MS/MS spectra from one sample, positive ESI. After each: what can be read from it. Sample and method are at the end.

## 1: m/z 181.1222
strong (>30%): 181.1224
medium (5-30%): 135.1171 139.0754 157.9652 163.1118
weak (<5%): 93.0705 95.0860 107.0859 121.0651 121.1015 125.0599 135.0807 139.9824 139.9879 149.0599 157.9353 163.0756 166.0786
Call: Ion formula C11H17O2+; adduct and structure open. RT = 0.5 min.
Peak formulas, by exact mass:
  181.1224 precursor
  163.1118 C11H15O+
  139.0754 C8H11O2+
  135.1171 C10H15+
  135.0807 C9H11O+
  125.0599 C7H9O2+
  121.1015 C9H13+
  121.0651 C8H9O+
  107.0859 C8H11+
  95.0860 C7H11+
  93.0705 C7H9+

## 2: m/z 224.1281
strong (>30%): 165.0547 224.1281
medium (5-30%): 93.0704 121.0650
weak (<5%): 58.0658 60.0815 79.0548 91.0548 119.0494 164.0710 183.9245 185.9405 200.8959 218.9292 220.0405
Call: Ion formula C12H18NO3+; adduct and structure open. RT = 0.6 min.
Peak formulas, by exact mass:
  224.1281 precursor
  165.0547 C9H9O3+
  121.0650 C8H9O+
  93.0704 C7H9+
  79.0548 C6H7+
  60.0815 C3H10N+
  58.0658 C3H8N+
Candidates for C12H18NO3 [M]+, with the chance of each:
  tyrosine betaine, C[N+](C)(C)C(Cc1ccc(O)cc1)C(=O)O 10%
  C[N+](C)(C)CC(OC(=O)O)c1ccccc1 (in silico) 5%
  not listed 85%

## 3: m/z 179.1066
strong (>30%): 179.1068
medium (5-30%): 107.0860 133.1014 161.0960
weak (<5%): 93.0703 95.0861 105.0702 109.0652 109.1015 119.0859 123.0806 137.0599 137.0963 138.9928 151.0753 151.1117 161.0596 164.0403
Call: Ion formula C11H15O2+; adduct and structure open. RT = 0.6 min.
Peak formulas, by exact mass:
  179.1068 precursor
  161.0960 C11H13O+
  151.1117 C10H15O+
  151.0753 C9H11O2+
  137.0963 C9H13O+
  137.0599 C8H9O2+
  133.1014 C10H13+
  123.0806 C8H11O+
  119.0859 C9H11+
  109.1015 C8H13+
  109.0652 C7H9O+
  107.0860 C8H11+
  105.0702 C8H9+
  95.0861 C7H11+
  93.0703 C7H9+

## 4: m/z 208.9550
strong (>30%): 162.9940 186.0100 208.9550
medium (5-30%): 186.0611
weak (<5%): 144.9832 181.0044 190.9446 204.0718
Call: Not annotated. RT = 0.7 min

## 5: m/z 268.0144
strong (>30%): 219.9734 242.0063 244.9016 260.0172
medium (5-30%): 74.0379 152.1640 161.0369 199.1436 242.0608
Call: Unassigned. RT = 0.7 min

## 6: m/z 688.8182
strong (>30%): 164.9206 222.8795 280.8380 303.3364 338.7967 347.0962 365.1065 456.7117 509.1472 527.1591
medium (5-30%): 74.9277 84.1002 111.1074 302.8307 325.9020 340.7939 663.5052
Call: Not annotated. RT = 0.8 min

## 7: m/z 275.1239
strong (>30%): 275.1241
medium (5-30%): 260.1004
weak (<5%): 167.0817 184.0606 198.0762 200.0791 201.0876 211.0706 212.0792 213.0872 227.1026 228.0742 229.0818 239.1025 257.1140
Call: C11H19N2O6+; most likely C11H18N2O6 as [M+H]+. No structure assigned. RT = 1.0 min.
Peak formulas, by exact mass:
  275.1241 precursor
  260.1004 C10H16N2O6+•
  257.1140 C11H17N2O5+
  239.1025 C11H15N2O4+
  229.0818 C9H13N2O5+
  227.1026 C10H15N2O4+
  213.0872 C9H13N2O4+
  201.0876 C8H13N2O4+
  200.0791 C8H12N2O4+•
  198.0762 C9H12NO4+
  184.0606 C8H10NO4+
  167.0817 C8H11N2O2+

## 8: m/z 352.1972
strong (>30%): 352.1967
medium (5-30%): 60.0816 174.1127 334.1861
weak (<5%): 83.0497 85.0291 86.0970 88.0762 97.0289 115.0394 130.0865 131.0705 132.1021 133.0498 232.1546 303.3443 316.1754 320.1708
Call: Ion formula C15H30NO8+; adduct and structure open. RT = 1.0 min.
Peak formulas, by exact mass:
  352.1967 precursor
  334.1861 C15H28NO7+
  320.1708 C14H26NO7+
  316.1754 C15H26NO6+
  232.1546 C11H22NO4+
  174.1127 C8H16NO3+
  133.0498 C5H9O4+
  132.1021 C6H14NO2+
  131.0705 C6H11O3+
  130.0865 C6H12NO2+
  115.0394 C5H7O3+
  97.0289 C5H5O2+
  88.0762 C4H10NO+
  86.0970 C5H12N+
  85.0291 C4H5O2+
  83.0497 C5H7O+
  60.0816 C3H10N+

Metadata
Listed for the study as a whole: Synechococcus, environmental samples
Acquired on: Orbitrap QExactive HF
Preparation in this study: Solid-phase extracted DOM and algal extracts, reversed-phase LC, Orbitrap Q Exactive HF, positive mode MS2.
Study design: Interlaboratory comparison of LC-MS/MS analysis of marine dissolved organic matter and algal extracts. Samples include algal extract, a marine DOM mixture, and their mixtures at different ratios, with blanks and QC.
Sample: material: marine DOM
Study: DOM Interlab-LCMS 2021 - lab15
